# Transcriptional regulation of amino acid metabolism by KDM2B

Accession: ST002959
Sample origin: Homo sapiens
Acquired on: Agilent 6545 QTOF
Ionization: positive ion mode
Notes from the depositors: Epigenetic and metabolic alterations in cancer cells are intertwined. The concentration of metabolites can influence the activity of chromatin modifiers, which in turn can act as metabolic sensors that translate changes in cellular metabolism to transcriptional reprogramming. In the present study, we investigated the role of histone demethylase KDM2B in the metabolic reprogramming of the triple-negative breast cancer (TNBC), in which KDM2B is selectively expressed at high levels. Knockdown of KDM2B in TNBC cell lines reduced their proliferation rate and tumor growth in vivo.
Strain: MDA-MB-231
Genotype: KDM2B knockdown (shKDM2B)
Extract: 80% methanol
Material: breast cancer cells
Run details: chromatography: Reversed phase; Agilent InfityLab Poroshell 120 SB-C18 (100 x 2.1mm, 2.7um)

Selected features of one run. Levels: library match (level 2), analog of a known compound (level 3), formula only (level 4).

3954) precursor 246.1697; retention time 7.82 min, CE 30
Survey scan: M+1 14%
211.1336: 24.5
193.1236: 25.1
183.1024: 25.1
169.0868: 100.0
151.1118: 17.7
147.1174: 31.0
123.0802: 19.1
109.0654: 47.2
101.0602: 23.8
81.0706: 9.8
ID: Likely formula C12H20O4 ([M+NH4]+, ion C12H24NO4+).
Peaks:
- 81.0706 = C6H9+
- 101.0602 = C5H9O2+
- 109.0654 = C7H9O+
- 123.0802 = C8H11O+
- 147.1174 = C11H15+ (loss of CH9NO4)
- 151.1118 = C10H15O+ (loss of C2H9NO3)
- 169.0868 = C9H13O3+ (loss of C3H11NO)
- 183.1024 = C10H15O3+ (loss of C2H9NO)
- 193.1236 = C12H17O2+ (loss of 2 H2O + NH3)
- 211.1336 = C12H19O3+ (loss of H2O + NH3)

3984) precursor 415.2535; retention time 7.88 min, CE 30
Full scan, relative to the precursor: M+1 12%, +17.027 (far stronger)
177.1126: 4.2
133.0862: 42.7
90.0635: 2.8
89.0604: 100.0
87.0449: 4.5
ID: Tentative: Nonaethylene glycol (C18H38O10, [M+H]+), OCCOCCOCCOCCOCCOCCOCCOCCOCCO, or a close isomer. Compound class: Organooxygen compounds.
Peaks:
- 87.0449 = C4H7O2+
- 89.0604 = C4H9O2+
- 133.0862 = C6H13O3+
- 177.1126 = C8H17O4+

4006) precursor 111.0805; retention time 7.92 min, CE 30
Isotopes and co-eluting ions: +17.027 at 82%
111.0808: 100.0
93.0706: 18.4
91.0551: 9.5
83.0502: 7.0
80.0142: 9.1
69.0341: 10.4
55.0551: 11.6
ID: Likely formula C7H10O ([M+H]+, ion C7H11O+).
Chance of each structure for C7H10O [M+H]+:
- 3-methyl-2-cyclohexen-1-one, CC1=CC(=O)CCC1: 0.11
- hepta-2,4-dienal, CCC=CC=CC=O: 0.06
- 2-methylhexa-2,4-dienal, CC=CC=C(C)C=O: 0.04
- 2-Propylfuran, CCCc1ccco1: 0.04
- none of these: 0.75
Peaks:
- 55.0551 = C4H7+ (loss of C3H4O)
- 69.0341 = C4H5O+ (loss of C3H6)
- 83.0502 = C5H7O+ (loss of C2H4)
- 93.0706 = C7H9+ (loss of H2O)
- 111.0808 = precursor

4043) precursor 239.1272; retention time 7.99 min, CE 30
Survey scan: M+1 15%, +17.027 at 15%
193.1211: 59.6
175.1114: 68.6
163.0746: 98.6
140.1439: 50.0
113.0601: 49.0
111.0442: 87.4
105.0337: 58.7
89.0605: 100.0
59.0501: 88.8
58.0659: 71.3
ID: Likely formula C13H18O4 ([M+H]+, ion C13H19O4+).
Peaks:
- 59.0501 = C3H7O+
- 89.0605 = C4H9O2+
- 105.0337 = C7H5O+
- 111.0442 = C6H7O2+
- 113.0601 = C6H9O2+
- 175.1114 = C12H15O+ (loss of CH2O2 + H2O)

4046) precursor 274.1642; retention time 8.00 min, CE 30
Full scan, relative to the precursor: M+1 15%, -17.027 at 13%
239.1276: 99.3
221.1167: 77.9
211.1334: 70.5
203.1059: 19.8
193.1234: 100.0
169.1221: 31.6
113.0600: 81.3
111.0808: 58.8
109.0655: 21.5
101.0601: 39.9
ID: Likely formula C13H20O5 ([M+NH4]+, ion C13H24NO5+).
Chance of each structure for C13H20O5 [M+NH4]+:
- CC1CC(C)(C2OC(=O)C(C)C(O)C2C)OC1=O: 0.37
- CC(=O)C1(C)CC2(O)CC(C)(C(C)=O)OC2(C)O1: 0.08
- none of these: 0.55
Peaks:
- 101.0601 = C5H9O2+
- 109.0655 = C7H9O+
- 111.0808 = C7H11O+
- 113.0600 = C6H9O2+
- 169.1221 = C10H17O2+
- 193.1234 = C12H17O2+ (loss of CH7NO3)
- 211.1334 = C12H19O3+ (loss of CH5NO2)
- 239.1276 = C13H19O4+ (loss of H2O + NH3)
